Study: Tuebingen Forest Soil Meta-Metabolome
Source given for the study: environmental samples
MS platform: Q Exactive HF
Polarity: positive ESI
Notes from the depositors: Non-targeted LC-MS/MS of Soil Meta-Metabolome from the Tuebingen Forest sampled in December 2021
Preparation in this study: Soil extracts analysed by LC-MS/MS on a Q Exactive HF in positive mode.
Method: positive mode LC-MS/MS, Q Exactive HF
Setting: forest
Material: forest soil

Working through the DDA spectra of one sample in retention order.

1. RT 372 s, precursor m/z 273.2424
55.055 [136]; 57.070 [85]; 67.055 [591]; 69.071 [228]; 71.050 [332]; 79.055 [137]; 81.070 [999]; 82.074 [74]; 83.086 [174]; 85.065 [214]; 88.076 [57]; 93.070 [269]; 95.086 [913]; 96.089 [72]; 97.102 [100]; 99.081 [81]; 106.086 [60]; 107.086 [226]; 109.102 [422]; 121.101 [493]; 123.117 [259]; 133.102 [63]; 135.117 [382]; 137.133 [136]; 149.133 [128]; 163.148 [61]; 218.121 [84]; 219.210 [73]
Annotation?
Composition C16H33O3+; not identified further.
Assigned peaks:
  m/z 55.055 C4H7+
  m/z 57.070 C4H9+
  m/z 67.055 C5H7+
  m/z 69.071 C5H9+
  m/z 71.050 C4H7O+
  m/z 79.055 C6H7+
  m/z 81.070 C6H9+
  m/z 83.086 C6H11+
  m/z 85.065 C5H9O+
  m/z 93.070 C7H9+
  m/z 95.086 C7H11+
  m/z 97.102 C7H13+
  m/z 99.081 C6H11O+
  m/z 107.086 C8H11+
  m/z 109.102 C8H13+
  m/z 137.133 C10H17+
  m/z 149.133 C11H17+
  m/z 219.210 C16H27+ loss of 3 H2O

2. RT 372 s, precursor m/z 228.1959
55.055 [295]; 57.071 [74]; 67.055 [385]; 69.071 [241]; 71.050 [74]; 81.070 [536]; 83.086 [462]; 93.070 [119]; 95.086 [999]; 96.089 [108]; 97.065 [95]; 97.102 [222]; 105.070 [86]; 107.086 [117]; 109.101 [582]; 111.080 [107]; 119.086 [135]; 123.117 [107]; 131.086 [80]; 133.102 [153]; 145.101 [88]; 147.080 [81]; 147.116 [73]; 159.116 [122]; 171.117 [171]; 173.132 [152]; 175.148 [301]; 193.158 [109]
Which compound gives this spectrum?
Composition C13H26NO2+; not identified further. Class: Fatty Acyls.
Assigned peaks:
  m/z 55.055 C4H7+
  m/z 57.071 C4H9+
  m/z 67.055 C5H7+
  m/z 69.071 C5H9+
  m/z 71.050 C4H7O+
  m/z 81.070 C6H9+
  m/z 83.086 C6H11+
  m/z 93.070 C7H9+
  m/z 95.086 C7H11+
  m/z 97.065 C6H9O+
  m/z 97.102 C7H13+
  m/z 105.070 C8H9+
  m/z 107.086 C8H11+
  m/z 109.101 C8H13+
  m/z 111.080 C7H11O+
  m/z 119.086 C9H11+
  m/z 175.148 C13H19+ loss of 2 H2O + NH3

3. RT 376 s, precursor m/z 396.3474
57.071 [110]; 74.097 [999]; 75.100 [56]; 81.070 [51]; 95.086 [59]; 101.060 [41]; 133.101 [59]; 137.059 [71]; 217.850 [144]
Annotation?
Composition C24H46NO3+; not identified further.
Assigned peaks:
  m/z 57.071 C4H9+
  m/z 81.070 C6H9+
  m/z 95.086 C7H11+
  m/z 101.060 C5H9O2+
  m/z 137.059 C8H9O2+

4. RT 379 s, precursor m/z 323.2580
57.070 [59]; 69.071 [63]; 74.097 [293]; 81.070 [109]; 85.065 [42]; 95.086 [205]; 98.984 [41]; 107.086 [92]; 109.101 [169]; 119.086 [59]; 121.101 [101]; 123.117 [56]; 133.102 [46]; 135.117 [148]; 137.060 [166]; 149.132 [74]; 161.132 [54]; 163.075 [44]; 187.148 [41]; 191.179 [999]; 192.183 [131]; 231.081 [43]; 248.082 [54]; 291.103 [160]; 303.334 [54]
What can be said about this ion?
C20H35O3+; most likely C20H34O3 as [M+H]+. No structure assigned.
Assigned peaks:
  m/z 57.070 C4H9+
  m/z 69.071 C5H9+
  m/z 81.070 C6H9+
  m/z 85.065 C5H9O+
  m/z 95.086 C7H11+
  m/z 107.086 C8H11+
  m/z 109.101 C8H13+
  m/z 119.086 C9H11+
  m/z 137.060 C8H9O2+
  m/z 149.132 C11H17+
  m/z 161.132 C12H17+
  m/z 163.075 C10H11O2+
  m/z 191.179 C14H23+

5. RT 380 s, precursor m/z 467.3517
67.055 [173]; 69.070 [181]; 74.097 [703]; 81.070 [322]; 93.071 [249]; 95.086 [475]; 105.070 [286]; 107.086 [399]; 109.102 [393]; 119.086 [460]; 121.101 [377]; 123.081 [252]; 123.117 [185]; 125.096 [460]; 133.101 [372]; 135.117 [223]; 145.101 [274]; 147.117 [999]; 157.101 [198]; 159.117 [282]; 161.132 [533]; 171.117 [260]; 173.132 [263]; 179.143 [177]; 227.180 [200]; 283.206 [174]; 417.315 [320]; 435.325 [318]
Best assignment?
Composition C31H47O3+; not identified further.
Assigned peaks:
  m/z 67.055 C5H7+
  m/z 69.070 C5H9+
  m/z 81.070 C6H9+
  m/z 93.071 C7H9+
  m/z 95.086 C7H11+
  m/z 105.070 C8H9+
  m/z 107.086 C8H11+
  m/z 109.102 C8H13+
  m/z 119.086 C9H11+
  m/z 123.081 C8H11O+
  m/z 125.096 C8H13O+
  m/z 157.101 C12H13+
  m/z 161.132 C12H17+
  m/z 171.117 C13H15+
  m/z 173.132 C13H17+
  m/z 179.143 C12H19O+
  m/z 227.180 C17H23+
  m/z 283.206 C20H27O+
  m/z 417.315 C30H41O+ loss of CH6O2
  m/z 435.325 C30H43O2+ loss of CH4O

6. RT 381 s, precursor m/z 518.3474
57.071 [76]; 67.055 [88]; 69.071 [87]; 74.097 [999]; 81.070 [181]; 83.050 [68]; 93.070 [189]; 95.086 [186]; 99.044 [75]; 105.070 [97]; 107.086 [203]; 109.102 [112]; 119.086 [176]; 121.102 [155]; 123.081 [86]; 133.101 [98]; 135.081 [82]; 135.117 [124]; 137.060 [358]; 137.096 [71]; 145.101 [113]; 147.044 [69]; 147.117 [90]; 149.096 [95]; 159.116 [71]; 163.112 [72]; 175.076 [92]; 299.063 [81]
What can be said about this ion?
Tentative composition C30H48NO6+.
Assigned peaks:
  m/z 57.071 C4H9+
  m/z 67.055 C5H7+
  m/z 69.071 C5H9+
  m/z 74.097 C4H12N+
  m/z 81.070 C6H9+
  m/z 83.050 C5H7O+
  m/z 93.070 C7H9+
  m/z 95.086 C7H11+
  m/z 99.044 C5H7O2+
  m/z 105.070 C8H9+
  m/z 107.086 C8H11+
  m/z 109.102 C8H13+
  m/z 119.086 C9H11+
  m/z 123.081 C8H11O+
  m/z 135.081 C9H11O+
  m/z 137.060 C8H9O2+
  m/z 137.096 C9H13O+
  m/z 147.044 C9H7O2+
  m/z 149.096 C10H13O+
  m/z 163.112 C11H15O+
  m/z 175.076 C11H11O2+

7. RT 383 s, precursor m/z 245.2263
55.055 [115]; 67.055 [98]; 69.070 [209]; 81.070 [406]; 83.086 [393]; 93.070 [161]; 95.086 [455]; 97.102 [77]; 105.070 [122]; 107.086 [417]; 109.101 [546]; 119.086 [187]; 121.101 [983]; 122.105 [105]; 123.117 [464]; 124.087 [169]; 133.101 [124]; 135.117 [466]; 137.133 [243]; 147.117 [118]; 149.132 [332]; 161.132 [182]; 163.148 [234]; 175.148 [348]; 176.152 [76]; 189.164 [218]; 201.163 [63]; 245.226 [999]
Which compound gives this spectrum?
Composition C18H29+; not identified further.
Assigned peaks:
  m/z 55.055 C4H7+
  m/z 67.055 C5H7+
  m/z 69.070 C5H9+
  m/z 81.070 C6H9+
  m/z 83.086 C6H11+
  m/z 93.070 C7H9+
  m/z 95.086 C7H11+
  m/z 97.102 C7H13+
  m/z 105.070 C8H9+
  m/z 107.086 C8H11+
  m/z 109.101 C8H13+
  m/z 119.086 C9H11+
  m/z 137.133 C10H17+
  m/z 149.132 C11H17+ loss of C7H12
  m/z 161.132 C12H17+ loss of C6H12
  m/z 163.148 C12H19+ loss of C6H10
  m/z 175.148 C13H19+ loss of C5H10
  m/z 189.164 C14H21+ loss of C4H8
  m/z 201.163 C15H21+ loss of C3H8
  m/z 245.226 C18H29+ (precursor)

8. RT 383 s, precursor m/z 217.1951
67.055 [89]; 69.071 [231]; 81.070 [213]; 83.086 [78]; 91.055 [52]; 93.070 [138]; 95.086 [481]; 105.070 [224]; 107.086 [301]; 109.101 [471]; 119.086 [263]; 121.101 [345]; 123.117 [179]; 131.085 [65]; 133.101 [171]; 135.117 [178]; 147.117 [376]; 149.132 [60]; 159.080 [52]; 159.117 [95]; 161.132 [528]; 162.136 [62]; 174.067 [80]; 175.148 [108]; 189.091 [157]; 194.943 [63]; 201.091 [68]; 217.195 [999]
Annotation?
Composition C16H25+; not identified further.
Assigned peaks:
  m/z 67.055 C5H7+
  m/z 69.071 C5H9+
  m/z 81.070 C6H9+
  m/z 83.086 C6H11+
  m/z 91.055 C7H7+
  m/z 93.070 C7H9+
  m/z 95.086 C7H11+
  m/z 105.070 C8H9+
  m/z 107.086 C8H11+
  m/z 109.101 C8H13+
  m/z 119.086 C9H11+ loss of C7H14
  m/z 131.085 C10H11+ loss of C6H14
  m/z 149.132 C11H17+ loss of C5H8
  m/z 161.132 C12H17+ loss of C4H8
  m/z 175.148 C13H19+ loss of C3H6
  m/z 217.195 C16H25+ (precursor)

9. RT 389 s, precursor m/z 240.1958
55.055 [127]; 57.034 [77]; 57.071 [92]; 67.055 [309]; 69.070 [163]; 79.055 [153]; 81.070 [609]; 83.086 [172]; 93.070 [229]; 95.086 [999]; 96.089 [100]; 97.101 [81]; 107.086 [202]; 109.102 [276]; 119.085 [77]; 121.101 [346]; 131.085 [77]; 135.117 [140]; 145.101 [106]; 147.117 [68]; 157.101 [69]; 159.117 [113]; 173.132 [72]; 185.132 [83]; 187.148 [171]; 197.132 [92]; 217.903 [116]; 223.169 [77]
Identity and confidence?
Composition C14H26NO2+; not identified further.
Assigned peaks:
  m/z 55.055 C4H7+
  m/z 57.034 C3H5O+
  m/z 57.071 C4H9+
  m/z 67.055 C5H7+
  m/z 69.070 C5H9+
  m/z 79.055 C6H7+
  m/z 81.070 C6H9+
  m/z 83.086 C6H11+
  m/z 93.070 C7H9+
  m/z 95.086 C7H11+
  m/z 97.101 C7H13+
  m/z 107.086 C8H11+
  m/z 109.102 C8H13+
  m/z 119.085 C9H11+
  m/z 131.085 C10H11+
  m/z 187.148 C14H19+ loss of 2 H2O + NH3
  m/z 223.169 C14H23O2+ loss of NH3

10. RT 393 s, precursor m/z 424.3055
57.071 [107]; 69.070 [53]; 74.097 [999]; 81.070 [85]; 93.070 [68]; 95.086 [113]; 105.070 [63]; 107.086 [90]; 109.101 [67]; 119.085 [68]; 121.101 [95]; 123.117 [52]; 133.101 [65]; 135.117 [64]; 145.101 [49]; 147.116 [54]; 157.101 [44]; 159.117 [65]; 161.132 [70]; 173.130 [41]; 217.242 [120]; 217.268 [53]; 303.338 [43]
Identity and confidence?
Composition C24H42NO5+; not identified further.
Assigned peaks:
  m/z 57.071 C4H9+
  m/z 69.070 C5H9+
  m/z 81.070 C6H9+
  m/z 93.070 C7H9+
  m/z 95.086 C7H11+
  m/z 105.070 C8H9+
  m/z 107.086 C8H11+
  m/z 109.101 C8H13+
  m/z 119.085 C9H11+
  m/z 157.101 C12H13+
  m/z 161.132 C12H17+

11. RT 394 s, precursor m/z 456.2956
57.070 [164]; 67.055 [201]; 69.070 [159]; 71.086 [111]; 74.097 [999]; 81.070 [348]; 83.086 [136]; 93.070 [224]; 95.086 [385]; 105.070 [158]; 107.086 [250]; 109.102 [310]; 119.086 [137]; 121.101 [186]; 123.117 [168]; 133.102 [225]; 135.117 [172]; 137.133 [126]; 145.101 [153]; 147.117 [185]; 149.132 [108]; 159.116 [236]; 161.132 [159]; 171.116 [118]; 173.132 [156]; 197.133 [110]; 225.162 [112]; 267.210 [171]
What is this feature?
Tentative composition C24H42NO7+.
Assigned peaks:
  m/z 57.070 C4H9+
  m/z 67.055 C5H7+
  m/z 69.070 C5H9+
  m/z 71.086 C5H11+
  m/z 81.070 C6H9+
  m/z 83.086 C6H11+
  m/z 93.070 C7H9+
  m/z 95.086 C7H11+
  m/z 105.070 C8H9+
  m/z 107.086 C8H11+
  m/z 109.102 C8H13+
  m/z 119.086 C9H11+
  m/z 137.133 C10H17+
  m/z 149.132 C11H17+
  m/z 161.132 C12H17+
  m/z 171.116 C13H15+
  m/z 173.132 C13H17+
  m/z 197.133 C15H17+

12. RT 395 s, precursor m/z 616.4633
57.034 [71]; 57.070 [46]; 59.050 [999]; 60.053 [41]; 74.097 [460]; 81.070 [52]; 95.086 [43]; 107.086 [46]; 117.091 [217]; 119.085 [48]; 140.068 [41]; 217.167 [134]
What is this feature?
Composition C30H66NO11+; not identified further.
Assigned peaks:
  m/z 57.034 C3H5O+
  m/z 57.070 C4H9+
  m/z 59.050 C3H7O+
  m/z 81.070 C6H9+
  m/z 95.086 C7H11+
  m/z 107.086 C8H11+
  m/z 117.091 C6H13O2+
  m/z 119.085 C9H11+

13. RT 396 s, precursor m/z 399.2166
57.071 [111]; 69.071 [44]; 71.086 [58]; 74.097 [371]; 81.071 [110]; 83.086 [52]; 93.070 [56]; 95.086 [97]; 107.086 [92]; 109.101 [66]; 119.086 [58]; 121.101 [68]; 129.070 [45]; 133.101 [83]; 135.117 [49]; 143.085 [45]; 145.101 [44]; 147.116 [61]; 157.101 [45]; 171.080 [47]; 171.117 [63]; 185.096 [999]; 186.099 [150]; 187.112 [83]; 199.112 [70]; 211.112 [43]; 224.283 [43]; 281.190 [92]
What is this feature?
Composition C24H31O5+; not identified further.
Chance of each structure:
  C=C(C)c1ccc2c(c1)C(=O)CC1C(C)(COC(=O)CCC(=O)O)CCCC21C as [M+H]+ (in silico) (11%)
  Abiesadine r, CC(C)(O)c1ccc2c(c1)C(=O)CC1C(C)(COC(=O)CCC(=O)O)CCCC21C as [M+H-H2O]+ (10%)
  CC(=O)c1ccc2c(c1)C=CC1C(C)(CCOC(=O)CCC(=O)O)CCCC21C as [M+H]+ (in silico) (3%)
  not listed (76%)
Assigned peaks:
  m/z 57.071 C4H9+
  m/z 69.071 C5H9+
  m/z 71.086 C5H11+
  m/z 81.071 C6H9+
  m/z 83.086 C6H11+
  m/z 93.070 C7H9+
  m/z 95.086 C7H11+
  m/z 107.086 C8H11+
  m/z 109.101 C8H13+
  m/z 119.086 C9H11+
  m/z 129.070 C10H9+
  m/z 143.085 C11H11+
  m/z 157.101 C12H13+
  m/z 171.080 C12H11O+
  m/z 171.117 C13H15+
  m/z 185.096 C13H13O+
  m/z 187.112 C13H15O+
  m/z 199.112 C14H15O+
  m/z 211.112 C15H15O+
  m/z 281.190 C20H25O+

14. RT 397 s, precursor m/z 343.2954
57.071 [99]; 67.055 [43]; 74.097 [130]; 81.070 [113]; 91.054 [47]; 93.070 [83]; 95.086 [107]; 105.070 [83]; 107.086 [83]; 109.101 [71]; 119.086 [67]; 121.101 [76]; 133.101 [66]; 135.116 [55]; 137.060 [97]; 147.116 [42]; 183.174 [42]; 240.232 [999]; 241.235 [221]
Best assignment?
Composition C19H39N2O3+; not identified further.
Assigned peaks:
  m/z 57.071 C4H9+
  m/z 67.055 C5H7+
  m/z 74.097 C4H12N+
  m/z 81.070 C6H9+
  m/z 91.054 C7H7+
  m/z 93.070 C7H9+
  m/z 95.086 C7H11+
  m/z 105.070 C8H9+
  m/z 107.086 C8H11+
  m/z 109.101 C8H13+
  m/z 119.086 C9H11+
  m/z 137.060 C8H9O2+
  m/z 183.174 C12H23O+
  m/z 240.232 C15H30NO+

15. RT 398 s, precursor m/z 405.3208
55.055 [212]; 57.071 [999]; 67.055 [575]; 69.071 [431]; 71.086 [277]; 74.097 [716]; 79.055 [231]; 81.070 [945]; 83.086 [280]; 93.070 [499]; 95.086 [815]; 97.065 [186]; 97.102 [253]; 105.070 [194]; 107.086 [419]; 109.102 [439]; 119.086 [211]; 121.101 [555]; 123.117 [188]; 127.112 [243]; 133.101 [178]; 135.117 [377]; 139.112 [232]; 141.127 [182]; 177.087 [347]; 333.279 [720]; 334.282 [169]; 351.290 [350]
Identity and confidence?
C22H45O6+; most likely C22H44O6 as [M+H]+. No structure assigned. Class: Fatty Acyls.
Chance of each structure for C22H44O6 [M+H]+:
  CCCCCCCC(O)C(O)CCC(O)C(O)CCCCCCCCC(=O)O (in silico) (7%)
  3,5,10,14,15-pentahydroxy-12,16-dimethylicosan-2-one, CCCCC(C)C(O)C(O)CC(C)CC(O)CCCCC(O)CC(O)C(C)=O (7%)
  9,10,12,13-tetrahydroxydocosanoic acid, CCCCCCCCCC(O)C(O)CC(O)C(O)CCCCCCCC(=O)O (7%)
  not listed (79%)
Assigned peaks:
  m/z 55.055 C4H7+
  m/z 57.071 C4H9+
  m/z 67.055 C5H7+
  m/z 69.071 C5H9+
  m/z 71.086 C5H11+
  m/z 79.055 C6H7+
  m/z 81.070 C6H9+
  m/z 83.086 C6H11+
  m/z 93.070 C7H9+
  m/z 95.086 C7H11+
  m/z 97.065 C6H9O+
  m/z 97.102 C7H13+
  m/z 105.070 C8H9+
  m/z 107.086 C8H11+
  m/z 109.102 C8H13+
  m/z 119.086 C9H11+
  m/z 127.112 C8H15O+
  m/z 139.112 C9H15O+
  m/z 141.127 C9H17O+
  m/z 333.279 C22H37O2+ loss of H8O4
  m/z 351.290 C22H39O3+ loss of 3 H2O

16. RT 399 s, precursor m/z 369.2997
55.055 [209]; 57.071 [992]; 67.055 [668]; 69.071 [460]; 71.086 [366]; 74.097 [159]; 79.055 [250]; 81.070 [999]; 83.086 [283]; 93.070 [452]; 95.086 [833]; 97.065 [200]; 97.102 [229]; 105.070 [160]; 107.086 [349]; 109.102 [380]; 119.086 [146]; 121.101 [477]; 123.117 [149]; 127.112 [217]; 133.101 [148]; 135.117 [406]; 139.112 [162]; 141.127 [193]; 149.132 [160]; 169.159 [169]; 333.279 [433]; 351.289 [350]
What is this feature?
Composition C22H41O4+; not identified further.
Assigned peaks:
  m/z 55.055 C4H7+
  m/z 57.071 C4H9+
  m/z 67.055 C5H7+
  m/z 69.071 C5H9+
  m/z 71.086 C5H11+
  m/z 79.055 C6H7+
  m/z 81.070 C6H9+
  m/z 83.086 C6H11+
  m/z 93.070 C7H9+
  m/z 95.086 C7H11+
  m/z 97.065 C6H9O+
  m/z 97.102 C7H13+
  m/z 105.070 C8H9+
  m/z 107.086 C8H11+
  m/z 109.102 C8H13+
  m/z 119.086 C9H11+
  m/z 127.112 C8H15O+
  m/z 139.112 C9H15O+
  m/z 141.127 C9H17O+
  m/z 149.132 C11H17+
  m/z 169.159 C11H21O+
  m/z 333.279 C22H37O2+ loss of 2 H2O
  m/z 351.289 C22H39O3+ loss of H2O

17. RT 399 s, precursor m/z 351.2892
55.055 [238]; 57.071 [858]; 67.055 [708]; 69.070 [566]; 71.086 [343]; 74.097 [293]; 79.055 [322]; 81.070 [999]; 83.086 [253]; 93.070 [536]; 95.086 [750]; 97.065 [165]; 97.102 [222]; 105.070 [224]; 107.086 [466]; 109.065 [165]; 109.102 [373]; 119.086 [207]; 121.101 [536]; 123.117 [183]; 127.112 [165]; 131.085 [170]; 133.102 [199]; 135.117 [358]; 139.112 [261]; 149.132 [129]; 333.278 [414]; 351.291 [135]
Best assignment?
Composition C22H39O3+; not identified further. Co-elutes with 15, which gives this ion as a fragment: possibly formed in the source.
Assigned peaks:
  m/z 55.055 C4H7+
  m/z 57.071 C4H9+
  m/z 67.055 C5H7+
  m/z 69.070 C5H9+
  m/z 71.086 C5H11+
  m/z 79.055 C6H7+
  m/z 81.070 C6H9+
  m/z 83.086 C6H11+
  m/z 93.070 C7H9+
  m/z 95.086 C7H11+
  m/z 97.065 C6H9O+
  m/z 97.102 C7H13+
  m/z 105.070 C8H9+
  m/z 107.086 C8H11+
  m/z 109.065 C7H9O+
  m/z 109.102 C8H13+
  m/z 119.086 C9H11+
  m/z 127.112 C8H15O+
  m/z 131.085 C10H11+
  m/z 139.112 C9H15O+
  m/z 149.132 C11H17+
  m/z 333.278 C22H37O2+ loss of H2O
  m/z 351.291 C22H39O3+ (precursor)

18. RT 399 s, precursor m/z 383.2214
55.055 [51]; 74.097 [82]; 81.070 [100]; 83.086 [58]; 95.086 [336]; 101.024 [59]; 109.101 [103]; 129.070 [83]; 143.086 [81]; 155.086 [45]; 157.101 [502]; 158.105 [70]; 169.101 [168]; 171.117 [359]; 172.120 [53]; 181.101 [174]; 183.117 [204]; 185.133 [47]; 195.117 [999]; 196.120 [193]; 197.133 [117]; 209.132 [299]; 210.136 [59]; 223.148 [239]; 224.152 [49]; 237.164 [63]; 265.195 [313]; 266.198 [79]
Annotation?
Composition C24H31O4+; not identified further.
Assigned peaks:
  m/z 55.055 C4H7+
  m/z 81.070 C6H9+
  m/z 83.086 C6H11+
  m/z 95.086 C7H11+
  m/z 101.024 C4H5O3+
  m/z 109.101 C8H13+
  m/z 129.070 C10H9+
  m/z 143.086 C11H11+
  m/z 155.086 C12H11+
  m/z 157.101 C12H13+
  m/z 169.101 C13H13+
  m/z 171.117 C13H15+
  m/z 181.101 C14H13+
  m/z 183.117 C14H15+
  m/z 185.133 C14H17+
  m/z 195.117 C15H15+
  m/z 197.133 C15H17+
  m/z 209.132 C16H17+
  m/z 223.148 C17H19+
  m/z 237.164 C18H21+
  m/z 265.195 C20H25+

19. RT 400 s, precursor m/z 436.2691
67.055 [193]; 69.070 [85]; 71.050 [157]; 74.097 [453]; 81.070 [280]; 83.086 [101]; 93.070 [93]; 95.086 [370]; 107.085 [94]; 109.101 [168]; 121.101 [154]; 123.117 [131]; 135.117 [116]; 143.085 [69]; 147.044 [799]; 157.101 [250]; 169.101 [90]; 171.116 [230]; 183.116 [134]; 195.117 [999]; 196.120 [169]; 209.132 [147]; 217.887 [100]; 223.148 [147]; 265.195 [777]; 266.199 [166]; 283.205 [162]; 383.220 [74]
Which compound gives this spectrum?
Composition C24H38NO6+; not identified further. Class: Prenol lipids.
Assigned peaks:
  m/z 67.055 C5H7+
  m/z 69.070 C5H9+
  m/z 71.050 C4H7O+
  m/z 81.070 C6H9+
  m/z 83.086 C6H11+
  m/z 93.070 C7H9+
  m/z 95.086 C7H11+
  m/z 107.085 C8H11+
  m/z 109.101 C8H13+
  m/z 143.085 C11H11+
  m/z 147.044 C9H7O2+
  m/z 157.101 C12H13+
  m/z 169.101 C13H13+
  m/z 171.116 C13H15+
  m/z 183.116 C14H15+
  m/z 195.117 C15H15+
  m/z 209.132 C16H17+
  m/z 223.148 C17H19+

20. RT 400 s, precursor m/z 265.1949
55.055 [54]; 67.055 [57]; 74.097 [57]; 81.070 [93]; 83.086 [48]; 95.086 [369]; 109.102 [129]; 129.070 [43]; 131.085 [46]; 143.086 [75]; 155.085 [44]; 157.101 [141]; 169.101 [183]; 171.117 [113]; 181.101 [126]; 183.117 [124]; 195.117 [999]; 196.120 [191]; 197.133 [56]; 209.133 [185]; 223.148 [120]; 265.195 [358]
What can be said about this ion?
Composition C20H25+; not identified further.
Chance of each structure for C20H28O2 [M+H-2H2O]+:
  C=C(C)c1ccc2c(c1)C(O)CC1C(C)(CO)CCCC21C (13%)
  not listed (87%)
Assigned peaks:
  m/z 55.055 C4H7+
  m/z 67.055 C5H7+
  m/z 81.070 C6H9+
  m/z 83.086 C6H11+
  m/z 95.086 C7H11+
  m/z 109.102 C8H13+
  m/z 129.070 C10H9+
  m/z 131.085 C10H11+
  m/z 143.086 C11H11+
  m/z 155.085 C12H11+
  m/z 157.101 C12H13+
  m/z 169.101 C13H13+ loss of C7H12
  m/z 171.117 C13H15+ loss of C7H10
  m/z 181.101 C14H13+ loss of C6H12
  m/z 183.117 C14H15+ loss of C6H10
  m/z 195.117 C15H15+ loss of C5H10
  m/z 197.133 C15H17+ loss of C5H8
  m/z 209.133 C16H17+ loss of C4H8
  m/z 223.148 C17H19+ loss of C3H6
  m/z 265.195 C20H25+ (precursor)

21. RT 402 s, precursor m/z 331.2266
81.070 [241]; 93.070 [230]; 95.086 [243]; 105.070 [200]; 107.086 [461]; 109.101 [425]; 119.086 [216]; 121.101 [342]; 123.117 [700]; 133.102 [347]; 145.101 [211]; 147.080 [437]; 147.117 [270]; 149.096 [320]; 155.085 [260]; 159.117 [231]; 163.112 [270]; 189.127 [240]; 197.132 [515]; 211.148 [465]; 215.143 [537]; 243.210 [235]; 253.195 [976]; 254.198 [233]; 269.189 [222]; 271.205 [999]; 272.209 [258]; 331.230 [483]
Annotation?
Composition C21H31O3+; not identified further. Class: Prenol lipids.
Assigned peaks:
  m/z 81.070 C6H9+
  m/z 93.070 C7H9+
  m/z 95.086 C7H11+
  m/z 105.070 C8H9+
  m/z 107.086 C8H11+
  m/z 109.101 C8H13+
  m/z 119.086 C9H11+
  m/z 147.080 C10H11O+
  m/z 149.096 C10H13O+
  m/z 155.085 C12H11+
  m/z 163.112 C11H15O+
  m/z 189.127 C13H17O+
  m/z 197.132 C15H17+
  m/z 211.148 C16H19+
  m/z 215.143 C15H19O+
  m/z 253.195 C19H25+ loss of C2H6O3
  m/z 269.189 C19H25O+ loss of C2H6O2
  m/z 271.205 C19H27O+ loss of C2H4O2
  m/z 331.230 C21H31O3+ (precursor)

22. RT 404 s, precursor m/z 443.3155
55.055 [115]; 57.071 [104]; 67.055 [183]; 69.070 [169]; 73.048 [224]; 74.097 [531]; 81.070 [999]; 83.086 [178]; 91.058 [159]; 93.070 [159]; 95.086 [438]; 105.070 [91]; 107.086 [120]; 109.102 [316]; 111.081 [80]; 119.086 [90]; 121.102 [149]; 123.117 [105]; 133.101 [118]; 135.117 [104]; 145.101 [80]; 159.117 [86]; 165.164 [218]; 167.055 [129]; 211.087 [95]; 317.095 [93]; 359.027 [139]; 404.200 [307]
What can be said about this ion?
Composition C28H43O4+; not identified further.
Assigned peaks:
  m/z 55.055 C4H7+
  m/z 57.071 C4H9+
  m/z 67.055 C5H7+
  m/z 69.070 C5H9+
  m/z 81.070 C6H9+
  m/z 83.086 C6H11+
  m/z 93.070 C7H9+
  m/z 95.086 C7H11+
  m/z 105.070 C8H9+
  m/z 107.086 C8H11+
  m/z 109.102 C8H13+
  m/z 111.081 C7H11O+
  m/z 119.086 C9H11+
  m/z 165.164 C12H21+
